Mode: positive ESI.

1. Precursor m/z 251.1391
72.0812 26 C4H10N+ from *CCCCN
84.0447 2
89.1075 17 C4H13N2+ from *NCCCCN
117.0335 3 C8H5O+
135.0442 8 C8H7O2+ from *C=Cc1ccc(O)c(O)c1
145.0286 10
163.0393 100 C9H7O3+ caffeoyl acylium
234.1129 14 C13H16NO3+ (loss of NH3)
251.1391 16 C13H19N2O3+ (precursor)
Result: Level 2: Caffeoyl putrescin | C13H18N2O3 | [M+H]+ | C(=CC(=O)NCCCCN)c1ccc(O)c(O)c1 Regioisomers cannot be ruled out by MS2. (Cinnamic acids and derivatives). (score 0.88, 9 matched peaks). Eluted at 1.3 min.

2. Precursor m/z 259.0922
84.0446 100 C4H6NO+
102.0551 10 C4H8NO2+
130.0500 34 C5H8NO3+
148.0606 15 C5H10NO4+
167.0814 3
195.0767 5 C9H11N2O3+ (loss of CH2O2 + H2O)
213.0872 4
241.0821 14 C10H13N2O5+ (loss of H2O)
259.0922 5 C10H15N2O6+ (precursor)
Result: The ion is C10H15N2O6+. Likely class: Carboxylic acids and derivatives. Eluted at 1.4 min.

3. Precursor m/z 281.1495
72.0812 100 C4H10N+ valine immonium
91.0544 3 C7H7+ benzyl/tropylium
119.0494 4 C8H7O+
120.0810 7
136.0759 29 C8H10NO+ tyrosine immonium
165.0549 7 C9H9O3+ from *C(Cc1ccc(O)cc1)C(=O)O
182.0814 14 C9H12NO3+ from *NC(Cc1ccc(O)cc1)C(=O)O
193.0133 3
200.0441 3
281.1496 4 C14H21N2O4+ (precursor)
Result: Neutral formula C14H20N2O4 ([M+H]+); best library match Val-Tyr, SMILES CC(C)C(N)C(=O)NC(Cc1ccc(O)cc1)C(=O)O. Class: Organic acids and derivatives > Carboxylic acids and derivatives. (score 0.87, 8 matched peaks). Eluted at 1.3 min.

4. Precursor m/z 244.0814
70.0655 17 C4H8N+
81.0337 72 C5H5O+
84.0446 45 C4H6NO+
97.0286 100 C5H5O2+
130.0499 23 C5H8NO3+
134.0602 43 C8H8NO+
162.0551 28 C9H8NO2+ (loss of CH6O4)
180.0657 100 C9H10NO3+ (loss of CH2O2 + H2O)
196.0605 30 C9H10NO4+ (loss of CH4O2)
226.0714 36 C10H12NO5+ (loss of H2O)
Result: The ion is C10H14NO6+. Likely class: Carboxylic acids and derivatives. Eluted at 1.5 min.

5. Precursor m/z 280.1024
81.0337 47 C5H5O+
84.0446 48 C4H6NO+
97.0285 72 C5H5O2+
131.0579 26
134.0601 25 C8H8NO+
180.0658 100 C9H10NO3+
216.0871 36 C9H14NO5+ (loss of CH2O2 + H2O)
226.0713 66 C10H12NO5+ (loss of 3 H2O)
244.0818 76 C10H14NO6+ (loss of 2 H2O)
262.0922 97 C10H16NO7+ (loss of H2O)
Result: Ion C10H18NO8+, likely [M+H]+ of C10H17NO8; structure open. Likely class: Carboxylic acids and derivatives. Eluted at 1.4 min.
Ranked candidates for C10H17NO8 [M+H]+: 0.07 O=C(O)CCC(NCC1(O)OCC(O)C1O)C(=O)O (in silico); 0.04 O=C(O)CCC(NCC(=O)C(O)C(O)CO)C(=O)O (in silico); 0.04 NC(CCC(=O)O)C(=O)OCC1OC(O)C(O)C1O; 0.85 other

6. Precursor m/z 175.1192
70.0655 100 C4H8N+
72.0812 4
112.0759 17
112.0871 6 C5H10N3+ (loss of CH5NO2)
116.0708 40 C5H10NO2+ (loss of CH5N3)
130.0977 16 C5H12N3O+ (loss of CH3NO)
132.0212 7
157.1084 2
158.0928 11 C6H12N3O2+ (loss of NH3)
175.1194 32 C6H15N4O2+ (precursor)
Result: The ion is C6H15N4O2+. Likely class: Carboxylic acids and derivatives. Eluted at 1.2 min.

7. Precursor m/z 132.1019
84.0446 41 C4H6NO+ (loss of C2H8O)
85.0286 2
85.0479 6
86.0319 4
86.0485 19
86.0966 100 C5H12N+ (loss of CH2O2)
87.0265 8
132.1019 2 C6H14NO2+ (precursor)
Result: Ion C6H14NO2+, likely [M+H]+ of C6H13NO2; structure open. Likely class: Carboxylic acids and derivatives. Eluted at 1.4 min.
Ranked candidates for C6H13NO2 [M+H]+: 0.12 Isoleucine, CCC(C)C(N)C(=O)O; 0.04 Leucine, CC(C)CC(N)C(=O)O; 0.84 other

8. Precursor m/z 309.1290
81.0337 25 C5H5O+
84.0446 36 C4H6NO+
97.0286 54 C5H5O2+
130.0501 100 C5H8NO3+
208.0608 82 C10H10NO4+
225.0874 84 C10H13N2O4+ (loss of CH8O4)
238.0713 16 C11H12NO5+ (loss of H9NO3)
256.0818 16 C11H14NO6+ (loss of 2 H2O + NH3)
273.1082 89 C11H17N2O6+ (loss of 2 H2O)
291.1184 32 C11H19N2O7+ (loss of H2O)
Result: Ion C11H21N2O8+, likely [M+H]+ of C11H20N2O8; structure open. Likely class: Carboxylic acids and derivatives. Eluted at 1.3 min.
Ranked candidates for C11H20N2O8 [M+H]+: 0.45 NC(=O)CCC(NCC(=O)C(O)C(O)C(O)CO)C(=O)O; 0.03 NC(=O)CCC(NC(C=O)C(O)C(O)C(O)CO)C(=O)O (in silico); 0.52 other

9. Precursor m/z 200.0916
84.0446 12 C4H6NO+
96.0808 3
108.0810 4 C7H10N+ (loss of C2H4O4)
119.0179 4
126.0915 34 C7H12NO+ (loss of C2H2O3)
130.0499 4 C5H8NO3+ (loss of C4H6O)
154.0864 100 C8H12NO2+ (loss of CH2O2)
182.0813 4
182.1176 5
200.0919 19 C9H14NO4+ (precursor)
Result: The ion is C9H14NO4+. Likely class: Carboxylic acids and derivatives. Eluted at 1.4 min.

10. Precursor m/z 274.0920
84.0446 31 C4H6NO+
97.0285 100 C5H5O2+
112.0394 18 C5H6NO2+
134.0600 31 C8H8NO+
162.0553 21 C9H8NO2+
180.0658 19 C9H10NO3+ (loss of C2H6O4)
196.0608 19 C9H10NO4+ (loss of C2H6O3)
208.0608 38 C10H10NO4+ (loss of CH6O3)
226.0714 70 C10H12NO5+ (loss of CH4O2)
274.0919 28 C11H16NO7+ (precursor)
Result: The ion is C11H16NO7+. Eluted at 1.5 min.

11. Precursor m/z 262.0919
81.0338 47 C5H5O+
84.0446 56 C4H6NO+
87.0316 33
97.0286 74 C5H5O2+
131.0579 42
180.0657 100 C9H10NO3+ (loss of CH6O4)
216.0870 39 C9H14NO5+ (loss of CH2O2)
226.0713 45 C10H12NO5+ (loss of 2 H2O)
244.0815 35 C10H14NO6+ (loss of H2O)
262.0918 48 C10H16NO7+ (precursor)
Result: The ion is C10H16NO7+. Eluted at 1.5 min.

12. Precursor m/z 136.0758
91.0544 100 C7H7+ (loss of CH3NO)
94.0401 16
107.0492 4
110.0351 17
118.0652 4 C8H8N+ (loss of H2O)
119.0356 30
119.0492 41 C8H7O+ (loss of NH3)
Result: The ion is C8H10NO+. Possibly formed in the source. Eluted at 1.2 min.

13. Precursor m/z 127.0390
71.0495 16 C4H7O+ (loss of C2O2)
81.0337 38 C5H5O+ (loss of CH2O2)
81.0700 1
83.0131 2 C4H3O2+ (loss of C2H4O)
84.9922 2 C3HO3+ (loss of C3H6)
85.0286 4 C4H5O2+ (loss of C2H2O)
97.0285 2
99.0442 33 C5H7O2+ (loss of CO)
109.0285 56 C6H5O2+ (loss of H2O)
127.0391 100 C6H7O3+ (precursor)
Result: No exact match. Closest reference: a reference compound, Cc1cc(O)c(C)o1 ([M+H]+ 113.0597), shifted by +13.9793 (+O -H2). Ion C6H7O3+, neutral C6H6O3. Likely change: CH2 oxidized to a carbonyl. The formula is firmer than the structure. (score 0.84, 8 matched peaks). Eluted at 1.5 min.

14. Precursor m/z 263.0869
84.0446 26 C4H6NO+
88.0394 34 C3H6NO2+
98.0601 54 C5H8NO+
102.0551 19 C4H8NO2+
130.0500 29 C5H8NO3+
136.0395 18 C7H6NO2+
144.0657 100 C6H10NO3+
148.0605 26 C5H10NO4+
185.0559 29 C7H9N2O4+ (loss of C2H6O3)
203.1027 24
Result: Ion C9H15N2O7+, likely [M+H]+ of C9H14N2O7; structure open. Eluted at 1.5 min.

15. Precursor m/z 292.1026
84.0446 68 C4H6NO+
97.0286 100 C5H5O2+
114.0551 47 C5H8NO2+
130.0501 49 C5H8NO3+
148.0607 50 C5H10NO4+
208.0609 33 C10H10NO4+ (loss of CH8O4)
226.0714 87 C10H12NO5+ (loss of CH6O3)
246.0976 34 C10H16NO6+ (loss of CH2O2)
274.0922 73 C11H16NO7+ (loss of H2O)
292.1027 72 C11H18NO8+ (precursor)
Result: The ion is C11H18NO8+. Likely class: Carboxylic acids and derivatives. Eluted at 1.2 min.

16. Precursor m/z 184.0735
71.0733 5
86.0966 83 C5H12N+ (loss of H3PO4)
98.9843 9 H4O4P+ (loss of C5H11N)
104.1070 3 C5H14NO+ choline
125.0000 69 C2H6O4P+ (loss of C3H9N)
166.0867 2
184.0736 100 C5H15NO4P+ (precursor)
Result: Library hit: Phosphocholine; C5H15NO4P; [M]+; C[N+](C)(C)CCOP(=O)(O)O. Stereochemistry is not determined. (Organic nitrogen compounds / Organonitrogen compounds). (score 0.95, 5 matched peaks). Eluted at 1.4 min.

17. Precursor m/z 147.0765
84.0446 100 C4H6NO+ (loss of CH5NO2)
84.0809 2
102.0551 17 C4H8NO2+ (loss of CH3NO)
130.0500 29 C5H8NO3+ (loss of NH3)
Result: Glutamine, C5H10N2O3, [M+H]+, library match (level 2). SMILES N=C(O)CCC(N)C(=O)O. Class: Carboxylic acids and derivatives. Eluted at 1.4 min.

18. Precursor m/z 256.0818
97.0285 24 C5H5O2+
124.0394 100 C6H6NO2+
150.0552 18 C8H8NO2+
166.0865 32 C9H12NO2+ (loss of C2H2O4)
168.0658 31 C8H10NO3+ (loss of C3H4O3)
176.0707 17 C10H10NO2+ (loss of CH4O4)
192.0655 15 C10H10NO3+ (loss of CH2O2 + H2O)
226.0714 59 C10H12NO5+ (loss of CH2O)
238.0711 29 C11H12NO5+ (loss of H2O)
256.0814 44 C11H14NO6+ (precursor)
Result: The ion is C11H14NO6+. Eluted at 1.4 min.
Ranked candidates: 0.07 ribosylnicotinic acid, O=C([O-])c1ccc[n+](C2OC(CO)C(O)C2O)c1 as [M+H]+; 0.03 O=C(CN1C(=O)CCC1C(=O)O)C(O)C(O)C(O)CO as [M+H-2H2O]+; 0.90 other

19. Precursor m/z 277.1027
84.0446 100 C4H6NO+
84.0810 18 C5H10N+
102.0550 16 C4H8NO2+
130.0500 36 C5H8NO3+
130.0863 6 C6H12NO2+
148.0605 19 C5H10NO4+
195.0765 6 C9H11N2O3+ (loss of CH6O4)
213.0874 5 C9H13N2O4+ (loss of CH2O2 + H2O)
241.0821 30 C10H13N2O5+ (loss of 2 H2O)
259.0925 24 C10H15N2O6+ (loss of H2O)
Result: Ion C10H17N2O7+, likely [M+H]+ of C10H16N2O7; structure open. Likely class: Carboxylic acids and derivatives. Eluted at 1.4 min.
Ranked candidates for C10H16N2O7 [M+H]+: 0.19 Glu-glu, NC(CCC(=O)O)C(=O)NC(CCC(=O)O)C(=O)O; 0.04 .gamma.-Glutamyl-L-glutamic Acid, NC(CCC(=O)NC(CCC(=O)O)C(=O)O)C(=O)O; 0.77 other

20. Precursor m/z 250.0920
84.0446 100 C4H6NO+
85.0286 37 C4H5O2+
98.0602 49 C5H8NO+
114.0551 45 C5H8NO2+
126.0551 86 C6H8NO2+
130.0500 55 C5H8NO3+
142.0501 37 C6H8NO3+
148.0606 81 C5H10NO4+
204.0869 60 C8H14NO5+ (loss of CH2O2)
250.0920 73 C9H16NO7+ (precursor)
Result: Ion C9H16NO7+, likely [M+H]+ of C9H15NO7; structure open. Likely class: Carboxylic acids and derivatives. Eluted at 1.4 min.
Ranked candidates for C9H15NO7 [M+H]+: 0.15 O=C(O)CCC(NCCC(O)C(=O)O)C(=O)O (in silico); 0.03 CC(N=CC1(O)OCC(O)C(O)C1O)C(=O)O; 0.03 O=C(O)CCC(NCC(O)CC(=O)O)C(=O)O (in silico); 0.79 other

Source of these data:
Source: Solanum lycopersicum
Mass spectrometer: Q Exactive
Preparation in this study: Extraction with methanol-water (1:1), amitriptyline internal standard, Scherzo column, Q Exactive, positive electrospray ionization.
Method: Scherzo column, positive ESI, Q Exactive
Extract: methanol-water (1:1)
Material: Placenta
Dataset: Tomato Endophyte Positive Mode
Tags: Tomato, Endophyte
Accession: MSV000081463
